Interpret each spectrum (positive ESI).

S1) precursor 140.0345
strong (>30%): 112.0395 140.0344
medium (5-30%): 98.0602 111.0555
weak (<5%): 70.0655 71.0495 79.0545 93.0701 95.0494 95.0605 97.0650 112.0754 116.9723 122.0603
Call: Composition C6H6NO3+; not identified further. May be an in-source fragment. Retention time: 33 s.
Fragment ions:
  140.0344: precursor
  112.0395: C5H6NO2+ (CO lost)

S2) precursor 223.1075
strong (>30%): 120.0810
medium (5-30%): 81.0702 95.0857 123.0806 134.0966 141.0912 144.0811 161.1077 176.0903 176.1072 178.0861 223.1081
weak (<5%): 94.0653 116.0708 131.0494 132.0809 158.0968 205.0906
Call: C11H15N2O3+; most likely C11H14N2O3 as [M+H]+. No structure assigned. Retention time: 37 s.
Fragment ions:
  223.1081: precursor
  178.0861: C10H12NO2+ (CH3NO lost)
  161.1077: C10H13N2+ (CH2O3 lost)
  144.0811: C10H10N+ (CH5NO3 lost)
  141.0912: C8H13O2+ (C3H2N2O lost)
  134.0966: C9H12N+ (C2H3NO3 lost)
  132.0809: C9H10N+ (C2H5NO3 lost)
  131.0494: C9H7O+ (C2H8N2O2 lost)
  123.0806: C8H11O+
  120.0810: C8H10N+
  116.0708: C5H10NO2+
  95.0857: C7H11+
  81.0702: C6H9+

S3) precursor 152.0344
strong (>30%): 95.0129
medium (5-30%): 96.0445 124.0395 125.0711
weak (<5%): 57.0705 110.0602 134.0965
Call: Composition C7H6NO3+; not identified further. Retention time: 37 s.
Fragment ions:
  124.0395: C6H6NO2+ (CO lost)
  96.0445: C5H6NO+ (C2O2 lost)
  95.0129: C5H3O2+ (C2H3NO lost)

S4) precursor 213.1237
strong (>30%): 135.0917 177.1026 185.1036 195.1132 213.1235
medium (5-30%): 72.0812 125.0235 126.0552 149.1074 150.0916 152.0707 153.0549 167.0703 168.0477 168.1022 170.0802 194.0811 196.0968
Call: C10H17N2O3+; most likely C10H16N2O3 as [M+H]+. No structure assigned. Retention time: 47 s.
Fragment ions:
  213.1235: precursor
  196.0968: C10H14NO3+ (NH3 lost)
  195.1132: C10H15N2O2+ (H2O lost)
  177.1026: C10H13N2O+ (2 H2O lost)
  168.1022: C9H14NO2+ (CH3NO lost)
  167.0703: C9H11O3+ (CH6N2 lost)
  153.0549: C8H9O3+ (C2H8N2 lost)
  152.0707: C8H10NO2+ (C2H7NO lost)
  150.0916: C9H12NO+ (CH5NO2 lost)
  149.1074: C9H13N2+ (CH2O2 + H2O lost)
  135.0917: C8H11N2+ (C2H6O3 lost)
  126.0552: C6H8NO2+ (C4H9NO lost)
  125.0235: C6H5O3+ (C4H12N2 lost)
  72.0812: C4H10N+

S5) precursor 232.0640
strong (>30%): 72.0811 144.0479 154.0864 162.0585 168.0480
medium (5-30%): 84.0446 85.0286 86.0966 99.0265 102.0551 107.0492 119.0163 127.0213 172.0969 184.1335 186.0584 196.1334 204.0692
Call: Composition C9H14NO4S+; not identified further. Likely class: Carboxylic acids and derivatives. Retention time: 76 s.
Fragment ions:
  204.0692: C8H14NO3S+ (CO lost)
  186.0584: C8H12NO2S+ (CH2O2 lost)
  172.0969: C8H14NO3+ (COS lost)
  168.0480: C8H10NOS+ (CH2O2 + H2O lost)
  162.0585: C6H12NO2S+ (C3H2O2 lost)
  154.0864: C8H12NO2+ (CH2O2S lost)
  144.0479: C6H10NOS+ (C3H4O3 lost)
  127.0213: C6H7OS+
  119.0163: C4H7O2S+
  107.0492: C7H7O+
  102.0551: C4H8NO2+
  99.0265: C5H7S+
  86.0966: C5H12N+
  85.0286: C4H5O2+
  84.0446: C4H6NO+
  72.0811: C4H10N+

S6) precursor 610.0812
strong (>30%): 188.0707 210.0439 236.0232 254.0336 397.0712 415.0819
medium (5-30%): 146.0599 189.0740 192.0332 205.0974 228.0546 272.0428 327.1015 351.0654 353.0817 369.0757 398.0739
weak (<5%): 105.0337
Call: Unknown. Retention time: 77 s.

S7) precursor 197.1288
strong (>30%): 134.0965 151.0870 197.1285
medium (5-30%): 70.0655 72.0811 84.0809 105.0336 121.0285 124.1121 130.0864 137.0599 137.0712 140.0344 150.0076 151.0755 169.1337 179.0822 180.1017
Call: Best ion formula, uncertain: C10H17N2O2+. Retention time: 83 s.
Fragment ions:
  197.1285: precursor
  180.1017: C10H14NO2+ (NH3 lost)
  169.1337: C9H17N2O+ (CO lost)
  151.0870: C8H11N2O+ (C2H6O lost)
  151.0755: C9H11O2+ (CH6N2 lost)
  137.0712: C7H9N2O+ (C3H8O lost)
  137.0599: C8H9O2+ (C2H8N2 lost)
  134.0965: C9H12N+ (CH5NO2 lost)
  130.0864: C6H12NO2+ (C4H5N lost)
  124.1121: C8H14N+ (C2H3NO2 lost)
  105.0336: C7H5O+ (C3H12N2O lost)
  84.0809: C5H10N+
  72.0811: C4H10N+
  70.0655: C4H8N+

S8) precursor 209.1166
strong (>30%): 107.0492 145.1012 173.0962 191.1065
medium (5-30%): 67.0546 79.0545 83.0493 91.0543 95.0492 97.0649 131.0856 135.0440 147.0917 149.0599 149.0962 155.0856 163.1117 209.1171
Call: Level 3: related to the [M+H]+ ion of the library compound, CCC=Cc1oc(O)c2c1CCC=C2, with +H2O (+18.0106 Da). Ion formula C12H17O3+. The scaffold is a hypothesis. Retention time: 108 s.
Fragment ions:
  209.1171: precursor
  191.1065: C12H15O2+ (H2O lost)
  173.0962: C12H13O+ (2 H2O lost)
  163.1117: C11H15O+ (CH2O2 lost)
  155.0856: C12H11+ (3 H2O lost)
  149.0962: C10H13O+ (C2H4O2 lost)
  149.0599: C9H9O2+ (C3H8O lost)
  145.1012: C11H13+ (CH2O2 + H2O lost)
  135.0440: C8H7O2+ (C4H10O lost)
  131.0856: C10H11+ (C2H6O3 lost)
  107.0492: C7H7O+
  97.0649: C6H9O+
  95.0492: C6H7O+
  91.0543: C7H7+
  83.0493: C5H7O+
  79.0545: C6H7+
  67.0546: C5H7+

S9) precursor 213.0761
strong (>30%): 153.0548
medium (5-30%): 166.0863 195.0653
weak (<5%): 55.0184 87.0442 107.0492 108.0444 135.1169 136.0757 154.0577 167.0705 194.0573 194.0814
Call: C10H13O5+; most likely C10H12O5 as [M+H]+. No structure assigned. Likely class: Phenylpropanoic acids. Retention time: 109 s.
Fragment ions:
  195.0653: C10H11O4+ (H2O lost)
  167.0705: C9H11O3+ (CH2O2 lost)
  153.0548: C8H9O3+ (C2H4O2 lost)
  107.0492: C7H7O+
  87.0442: C4H7O2+
  55.0184: C3H3O+

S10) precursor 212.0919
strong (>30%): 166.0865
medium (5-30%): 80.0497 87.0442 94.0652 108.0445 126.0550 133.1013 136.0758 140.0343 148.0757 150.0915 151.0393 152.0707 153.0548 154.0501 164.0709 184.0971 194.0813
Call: C10H14NO4+; most likely C10H13NO4 as [M+H]+. No structure assigned. Retention time: 113 s.
Fragment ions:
  194.0813: C10H12NO3+ (H2O lost)
  184.0971: C9H14NO3+ (CO lost)
  166.0865: C9H12NO2+ (CH2O2 lost)
  164.0709: C9H10NO2+ (CH4O2 lost)
  154.0501: C7H8NO3+ (C3H6O lost)
  153.0548: C8H9O3+ (C2H5NO lost)
  152.0707: C8H10NO2+ (C2H4O2 lost)
  151.0393: C8H7O3+ (C2H7NO lost)
  150.0915: C9H12NO+ (CH2O3 lost)
  148.0757: C9H10NO+ (CH2O2 + H2O lost)
  140.0343: C6H6NO3+ (C4H8O lost)
  136.0758: C8H10NO+ (C2H4O3 lost)
  126.0550: C6H8NO2+ (C4H6O2 lost)
  108.0445: C6H6NO+
  94.0652: C6H8N+
  87.0442: C4H7O2+
  80.0497: C5H6N+

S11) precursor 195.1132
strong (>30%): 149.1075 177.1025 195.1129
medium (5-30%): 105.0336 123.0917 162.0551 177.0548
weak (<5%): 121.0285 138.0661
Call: Composition C10H15N2O2+; not identified further. Retention time: 121 s.
Fragment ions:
  195.1129: precursor
  177.1025: C10H13N2O+ (H2O lost)
  149.1075: C9H13N2+ (CH2O2 lost)
  123.0917: C7H11N2+ (C3H4O2 lost)
  105.0336: C7H5O+ (C3H10N2O lost)
Candidates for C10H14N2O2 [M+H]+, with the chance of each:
  3-ethyl-4-(1H-imidazol-5-ylmethyl)oxolan-2-one, CCC1C(=O)OCC1Cc1cnc[nH]1 0.11
  Laccarin, CC(O)=C1C(O)=NC2C1=NCCC2C 0.07
  3-(4,5,6,7-tetrahydro-1H-benzimidazol-2-yl)propanoic acid, O=C(O)CCc1nc2c([nH]1)CCCC2 0.04
  something else 0.78

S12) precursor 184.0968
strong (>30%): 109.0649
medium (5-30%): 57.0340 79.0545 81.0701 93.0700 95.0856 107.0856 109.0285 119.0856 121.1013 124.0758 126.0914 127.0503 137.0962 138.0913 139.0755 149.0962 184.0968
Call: Composition C9H14NO3+; not identified further. Likely class: Carboxylic acids and derivatives. Retention time: 125 s.
Fragment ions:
  184.0968: precursor
  139.0755: C8H11O2+ (CH3NO lost)
  138.0913: C8H12NO+ (CH2O2 lost)
  126.0914: C7H12NO+ (C2H2O2 lost)
  124.0758: C7H10NO+ (C2H4O2 lost)
  109.0649: C7H9O+ (C2H5NO2 lost)
  109.0285: C6H5O2+ (C3H9NO lost)
  107.0856: C8H11+ (CH3NO3 lost)
  95.0856: C7H11+ (C2H3NO3 lost)
  93.0700: C7H9+ (C2H5NO3 lost)
  81.0701: C6H9+
  79.0545: C6H7+
  57.0340: C3H5O+

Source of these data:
Species: Homo sapiens
Instrument: Q Exactive
Run details: extract: methanol; material: urine; method: C18 positive ESI, Q Exactive; clinical group: healthy
Title: Amerindians UrbanizationGradient
Accession: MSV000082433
